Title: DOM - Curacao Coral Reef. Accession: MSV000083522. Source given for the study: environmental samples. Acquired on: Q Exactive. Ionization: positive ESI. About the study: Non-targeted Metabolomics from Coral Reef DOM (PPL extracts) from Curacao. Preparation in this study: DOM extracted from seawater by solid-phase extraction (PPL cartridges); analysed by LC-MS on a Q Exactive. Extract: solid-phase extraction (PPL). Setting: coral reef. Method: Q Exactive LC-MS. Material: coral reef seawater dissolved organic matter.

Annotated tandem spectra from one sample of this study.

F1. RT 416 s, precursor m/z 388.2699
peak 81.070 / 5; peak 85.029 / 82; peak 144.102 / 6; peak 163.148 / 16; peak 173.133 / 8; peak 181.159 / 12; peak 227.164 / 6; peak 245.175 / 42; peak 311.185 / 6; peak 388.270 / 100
acylcarnitine; CAR 13:1;O2; C20H37NO6; [M+H]+.
Peak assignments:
388.270 C20H38NO6+ (precursor)
311.185 C17H27O5+
245.175 C13H25O4+
227.164 C13H23O3+
181.159 C12H21O+
173.133 C13H17+
163.148 C12H19+
144.102 C7H14NO2+
85.029 C4H5O2+
81.070 C6H9+

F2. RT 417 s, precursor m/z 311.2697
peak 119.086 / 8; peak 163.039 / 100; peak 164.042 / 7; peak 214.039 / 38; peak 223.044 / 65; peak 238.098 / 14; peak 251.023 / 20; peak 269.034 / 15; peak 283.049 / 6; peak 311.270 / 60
Not annotated.

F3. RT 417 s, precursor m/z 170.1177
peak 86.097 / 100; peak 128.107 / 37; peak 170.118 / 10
The ion is C9H16NO2+. May be an in-source fragment.
Peak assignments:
170.118 C9H16NO2+ (precursor)
128.107 C7H14NO+
86.097 C5H12N+

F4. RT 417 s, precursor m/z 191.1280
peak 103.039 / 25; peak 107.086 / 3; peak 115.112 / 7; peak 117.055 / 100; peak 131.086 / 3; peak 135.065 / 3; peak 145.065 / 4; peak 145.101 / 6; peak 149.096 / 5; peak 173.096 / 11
C9H19O4+; most likely C9H18O4 as [M+H]+. No structure assigned.
Peak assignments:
117.055 C5H9O3+
115.112 C7H15O+
103.039 C4H7O3+

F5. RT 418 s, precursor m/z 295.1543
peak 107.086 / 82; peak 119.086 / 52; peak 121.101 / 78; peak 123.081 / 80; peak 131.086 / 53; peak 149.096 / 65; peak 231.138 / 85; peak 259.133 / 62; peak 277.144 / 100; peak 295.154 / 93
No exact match. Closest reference: Dihydroartemisinin, CC1CCC2C(C)C(O)OC3OC4(C)CCC1C32OO4 ([M+H-2H2O]+ 249.1485), shifted by +46.0055 (+CH2O2). (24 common, 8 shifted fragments) Ion formula C16H23O5+. The formula is firmer than the structure.
Peak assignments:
295.154 C16H23O5+ (precursor)
277.144 C16H21O4+
259.133 C16H19O3+
231.138 C15H19O2+
149.096 C10H13O+
131.086 C10H11+
123.081 C8H11O+
121.101 C9H13+
119.086 C9H11+
107.086 C8H11+

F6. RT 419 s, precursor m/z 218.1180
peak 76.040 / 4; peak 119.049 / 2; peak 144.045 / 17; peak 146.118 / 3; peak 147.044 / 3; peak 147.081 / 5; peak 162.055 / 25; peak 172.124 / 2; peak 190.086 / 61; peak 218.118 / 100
C13H16NO2+; most likely C13H15NO2 as [M+H]+. No structure assigned.
Chance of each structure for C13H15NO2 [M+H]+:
2,4-diethoxyquinoline, CCOc1cc(OCC)c2ccccc2n1: 0.11
not listed: 0.89
Peak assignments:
218.118 C13H16NO2+ (precursor)
190.086 C11H12NO2+
162.055 C9H8NO2+
147.081 C10H11O+
147.044 C9H7O2+
144.045 C9H6NO+
76.040 C2H6NO2+

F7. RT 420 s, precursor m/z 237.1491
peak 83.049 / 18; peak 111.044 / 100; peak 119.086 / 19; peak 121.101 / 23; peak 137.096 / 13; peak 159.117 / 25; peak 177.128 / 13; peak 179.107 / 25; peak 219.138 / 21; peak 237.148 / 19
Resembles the [M+H]+ spectrum of 7-methylidene-10-oxo-4-propan-2-ylundec-5-enoic acid (C=C(C=CC(CCC(=O)O)C(C)C)CCC(C)=O, m/z 253.1798); the precursor differs by -CH4. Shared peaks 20, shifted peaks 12. That gives C14H20O3 ([M+H]+). The formula is firmer than the structure.
Peak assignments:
237.148 C14H21O3+ (precursor)
219.138 C14H19O2+
179.107 C11H15O2+
177.128 C12H17O+
159.117 C12H15+
137.096 C9H13O+
121.101 C9H13+
119.086 C9H11+
111.044 C6H7O2+

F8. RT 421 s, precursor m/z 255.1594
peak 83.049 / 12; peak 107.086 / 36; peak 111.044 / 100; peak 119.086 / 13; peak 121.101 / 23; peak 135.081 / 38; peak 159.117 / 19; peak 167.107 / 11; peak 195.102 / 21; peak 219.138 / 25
C14H23O4+; most likely C14H22O4 as [M+H]+. No structure assigned.
Peak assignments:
219.138 C14H19O2+
195.102 C11H15O3+
167.107 C10H15O2+
159.117 C12H15+
135.081 C9H11O+
121.101 C9H13+
119.086 C9H11+
111.044 C6H7O2+
107.086 C8H11+
83.049 C5H7O+

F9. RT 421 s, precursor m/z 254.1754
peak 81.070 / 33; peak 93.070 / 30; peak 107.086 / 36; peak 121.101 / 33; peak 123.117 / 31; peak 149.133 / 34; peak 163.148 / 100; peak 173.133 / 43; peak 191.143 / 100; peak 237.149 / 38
No confident match or formula.

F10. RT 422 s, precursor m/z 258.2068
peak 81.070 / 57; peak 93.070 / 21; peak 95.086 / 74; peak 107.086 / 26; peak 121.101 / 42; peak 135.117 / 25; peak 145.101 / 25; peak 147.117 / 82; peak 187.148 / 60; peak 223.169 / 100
C14H28NO3+; most likely C14H24O3 as [M+NH4]+. No structure assigned.
Peak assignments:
223.169 C14H23O2+
187.148 C14H19+
147.117 C11H15+
145.101 C11H13+
135.117 C10H15+
121.101 C9H13+
107.086 C8H11+
95.086 C7H11+
93.070 C7H9+
81.070 C6H9+

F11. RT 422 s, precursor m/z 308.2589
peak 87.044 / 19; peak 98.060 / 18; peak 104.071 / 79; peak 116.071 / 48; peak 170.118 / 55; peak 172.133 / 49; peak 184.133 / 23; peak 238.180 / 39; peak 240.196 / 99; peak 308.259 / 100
The ion is C19H34NO2+.
Peak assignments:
308.259 C19H34NO2+ (precursor)
240.196 C14H26NO2+
238.180 C14H24NO2+
184.133 C10H18NO2+
172.133 C9H18NO2+
170.118 C9H16NO2+
116.071 C5H10NO2+
104.071 C4H10NO2+
98.060 C5H8NO+
87.044 C4H7O2+

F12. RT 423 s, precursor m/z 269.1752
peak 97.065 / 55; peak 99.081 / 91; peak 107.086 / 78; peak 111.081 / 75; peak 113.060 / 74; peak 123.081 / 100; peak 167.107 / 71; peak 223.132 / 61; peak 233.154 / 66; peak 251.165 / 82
The ion is C15H25O4+.
Peak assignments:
251.165 C15H23O3+
233.154 C15H21O2+
223.132 C13H19O3+
167.107 C10H15O2+
123.081 C8H11O+
113.060 C6H9O2+
111.081 C7H11O+
107.086 C8H11+
99.081 C6H11O+
97.065 C6H9O+

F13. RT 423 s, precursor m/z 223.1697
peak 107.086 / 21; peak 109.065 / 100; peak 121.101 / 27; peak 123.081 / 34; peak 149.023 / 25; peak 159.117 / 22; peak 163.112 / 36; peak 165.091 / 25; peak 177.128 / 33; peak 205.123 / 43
The ion is C14H23O2+. Co-elutes with F10, which gives this ion as a fragment: possibly formed in the source.
Peak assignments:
177.128 C12H17O+
165.091 C10H13O2+
163.112 C11H15O+
159.117 C12H15+
123.081 C8H11O+
121.101 C9H13+
109.065 C7H9O+
107.086 C8H11+

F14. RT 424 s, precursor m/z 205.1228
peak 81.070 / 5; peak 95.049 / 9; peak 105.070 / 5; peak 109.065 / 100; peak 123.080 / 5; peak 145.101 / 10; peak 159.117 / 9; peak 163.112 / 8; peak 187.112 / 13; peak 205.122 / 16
The ion is C13H17O2+.
Peak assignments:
205.122 C13H17O2+ (precursor)
187.112 C13H15O+
163.112 C11H15O+
159.117 C12H15+
145.101 C11H13+
123.080 C8H11O+
109.065 C7H9O+
105.070 C8H9+
95.049 C6H7O+
81.070 C6H9+

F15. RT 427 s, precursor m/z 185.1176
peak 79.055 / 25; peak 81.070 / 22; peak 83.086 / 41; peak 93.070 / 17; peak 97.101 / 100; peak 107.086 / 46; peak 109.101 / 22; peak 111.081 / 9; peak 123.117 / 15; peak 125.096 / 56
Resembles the [M+H-H2O]+ spectrum of Brassylic acid (O=C(O)CCCCCCCCCCCC(=O)O, m/z 227.1642); the precursor differs by -C3H6. 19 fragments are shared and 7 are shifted. Ion formula C10H17O3+. The formula is firmer than the structure.
Peak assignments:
125.096 C8H13O+
123.117 C9H15+
111.081 C7H11O+
109.101 C8H13+
107.086 C8H11+
97.101 C7H13+
93.070 C7H9+
83.086 C6H11+
81.070 C6H9+
79.055 C6H7+

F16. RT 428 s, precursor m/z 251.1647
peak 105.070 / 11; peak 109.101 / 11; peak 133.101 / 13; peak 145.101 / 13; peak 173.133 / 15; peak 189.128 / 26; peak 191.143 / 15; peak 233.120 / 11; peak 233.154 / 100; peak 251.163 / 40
C15H23O3+; most likely C15H22O3 as [M+H]+. No structure assigned.
Peak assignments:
251.163 C15H23O3+ (precursor)
233.154 C15H21O2+
191.143 C13H19O+
189.128 C13H17O+
173.133 C13H17+
145.101 C11H13+
133.101 C10H13+
109.101 C8H13+
105.070 C8H9+

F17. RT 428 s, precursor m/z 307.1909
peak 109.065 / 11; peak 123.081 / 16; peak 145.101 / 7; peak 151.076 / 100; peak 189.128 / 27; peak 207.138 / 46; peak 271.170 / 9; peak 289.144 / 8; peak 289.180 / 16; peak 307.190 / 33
The ion is C18H27O4+.
Peak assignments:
307.190 C18H27O4+ (precursor)
289.180 C18H25O3+
271.170 C18H23O2+
207.138 C13H19O2+
189.128 C13H17O+
151.076 C9H11O2+
145.101 C11H13+
123.081 C8H11O+
109.065 C7H9O+

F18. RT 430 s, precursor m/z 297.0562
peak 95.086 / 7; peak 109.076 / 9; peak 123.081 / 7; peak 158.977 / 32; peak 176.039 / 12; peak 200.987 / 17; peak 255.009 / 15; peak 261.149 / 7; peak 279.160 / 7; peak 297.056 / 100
imazalil, C=CCOC(Cn1ccnc1)c1ccc(Cl)cc1Cl or a close isomer (C14H14Cl2N2O, [M+H]+).
Chance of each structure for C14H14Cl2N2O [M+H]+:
imazalil, C=CCOC(Cn1ccnc1)c1ccc(Cl)cc1Cl: 0.46
not listed: 0.54
Peak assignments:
297.056 C14H15Cl2N2O+ (precursor)
255.009 C11H9Cl2N2O+
200.987 C9H7Cl2O+
176.039 C11H9Cl+•
158.977 C7H5Cl2+
123.081 C8H11O+
109.076 C6H9N2+
95.086 C7H11+

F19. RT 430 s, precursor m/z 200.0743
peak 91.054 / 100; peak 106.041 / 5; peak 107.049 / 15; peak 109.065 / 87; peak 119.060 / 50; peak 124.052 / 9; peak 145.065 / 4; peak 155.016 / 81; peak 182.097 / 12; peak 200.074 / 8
The ion is C9H14NO2S+.
Peak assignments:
200.074 C9H14NO2S+ (precursor)
155.016 C7H7O2S+
109.065 C7H9O+
107.049 C7H7O+
91.054 C7H7+

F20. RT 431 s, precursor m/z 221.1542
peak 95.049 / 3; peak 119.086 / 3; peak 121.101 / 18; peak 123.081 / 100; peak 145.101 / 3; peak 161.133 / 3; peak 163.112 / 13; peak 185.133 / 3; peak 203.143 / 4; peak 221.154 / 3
The ion is C14H21O2+.
Peak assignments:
221.154 C14H21O2+ (precursor)
163.112 C11H15O+
123.081 C8H11O+
121.101 C9H13+
